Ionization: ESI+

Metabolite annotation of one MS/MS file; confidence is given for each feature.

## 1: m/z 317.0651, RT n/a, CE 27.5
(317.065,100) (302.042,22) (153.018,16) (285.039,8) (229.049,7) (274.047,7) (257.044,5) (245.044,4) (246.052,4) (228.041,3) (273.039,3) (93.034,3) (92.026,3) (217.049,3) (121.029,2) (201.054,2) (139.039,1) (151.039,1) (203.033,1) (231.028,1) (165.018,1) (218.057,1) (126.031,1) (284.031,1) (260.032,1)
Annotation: Composition C16H13O7+; not identified further. Class: Flavonoids. (p = 1.00).
Peak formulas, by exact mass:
- 92.026: C6H4O+•
- 93.034: C6H5O+
- 121.029: C7H5O2+ (loss of C9H8O5)
- 139.039: C7H7O3+ (loss of C9H6O4)
- 151.039: C8H7O3+ (loss of C8H6O4)
- 153.018: C7H5O4+ (loss of C9H8O3)
- 165.018: C8H5O4+ (loss of C8H8O3)
- 201.054: C12H9O3+ (loss of C4H4O4)
- 203.033: C11H7O4+ (loss of C5H6O3)
- 217.049: C12H9O4+ (loss of C4H4O3)
- 228.041: C13H8O4+•
- 229.049: C13H9O4+ (loss of C3H4O3)
- 231.028: C12H7O5+ (loss of C4H6O2)
- 245.044: C13H9O5+ (loss of C3H4O2)
- 246.052: C13H10O5+•
- 257.044: C14H9O5+ (loss of C2H4O2)
- 273.039: C14H9O6+ (loss of C2H4O)
- 274.047: C14H10O6+•
- 285.039: C15H9O6+ (loss of CH4O)
- 302.042: C15H10O7+•
- 317.065: C16H13O7+ precursor

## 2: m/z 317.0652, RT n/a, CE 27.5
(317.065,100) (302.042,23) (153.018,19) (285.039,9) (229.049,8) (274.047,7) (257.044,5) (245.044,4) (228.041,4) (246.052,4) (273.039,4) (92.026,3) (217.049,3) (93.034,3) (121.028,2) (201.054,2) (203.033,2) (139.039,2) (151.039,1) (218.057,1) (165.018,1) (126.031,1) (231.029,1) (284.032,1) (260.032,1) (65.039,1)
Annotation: Composition C16H13O7+; not identified further. Class: Flavonoids. (p = 1.00).
Peak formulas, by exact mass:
- 92.026: C6H4O+•
- 93.034: C6H5O+
- 121.028: C7H5O2+ (loss of C9H8O5)
- 139.039: C7H7O3+ (loss of C9H6O4)
- 151.039: C8H7O3+ (loss of C8H6O4)
- 153.018: C7H5O4+ (loss of C9H8O3)
- 165.018: C8H5O4+ (loss of C8H8O3)
- 201.054: C12H9O3+ (loss of C4H4O4)
- 203.033: C11H7O4+ (loss of C5H6O3)
- 217.049: C12H9O4+ (loss of C4H4O3)
- 228.041: C13H8O4+•
- 229.049: C13H9O4+ (loss of C3H4O3)
- 231.029: C12H7O5+ (loss of C4H6O2)
- 245.044: C13H9O5+ (loss of C3H4O2)
- 246.052: C13H10O5+•
- 257.044: C14H9O5+ (loss of C2H4O2)
- 273.039: C14H9O6+ (loss of C2H4O)
- 274.047: C14H10O6+•
- 285.039: C15H9O6+ (loss of CH4O)
- 302.042: C15H10O7+•
- 317.065: C16H13O7+ precursor

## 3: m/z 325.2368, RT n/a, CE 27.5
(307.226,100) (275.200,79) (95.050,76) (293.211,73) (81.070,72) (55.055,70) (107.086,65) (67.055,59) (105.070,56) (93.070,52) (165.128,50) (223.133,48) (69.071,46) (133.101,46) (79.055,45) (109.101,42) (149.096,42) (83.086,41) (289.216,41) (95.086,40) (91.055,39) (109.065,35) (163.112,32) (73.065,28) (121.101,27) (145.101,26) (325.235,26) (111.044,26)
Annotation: Ion C19H33O4+, likely [M+H]+ of C19H32O4; structure open. (p = 0.82).
Peak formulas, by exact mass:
- 55.055: C4H7+
- 67.055: C5H7+
- 69.071: C5H9+
- 73.065: C4H9O+
- 79.055: C6H7+
- 81.070: C6H9+
- 83.086: C6H11+
- 91.055: C7H7+
- 93.070: C7H9+
- 95.050: C6H7O+
- 95.086: C7H11+
- 105.070: C8H9+
- 107.086: C8H11+
- 109.065: C7H9O+
- 109.101: C8H13+
- 111.044: C6H7O2+
- 121.101: C9H13+
- 133.101: C10H13+ (loss of C9H20O4)
- 145.101: C11H13+ (loss of C8H20O4)
- 149.096: C10H13O+ (loss of C9H20O3)
- 163.112: C11H15O+ (loss of C8H18O3)
- 165.128: C11H17O+ (loss of C8H16O3)
- 223.133: C13H19O3+ (loss of C6H14O)
- 275.200: C18H27O2+ (loss of CH6O2)
- 289.216: C19H29O2+ (loss of 2 H2O)
- 293.211: C18H29O3+ (loss of CH4O)
- 307.226: C19H31O3+ (loss of H2O)
- 325.235: C19H33O4+ precursor
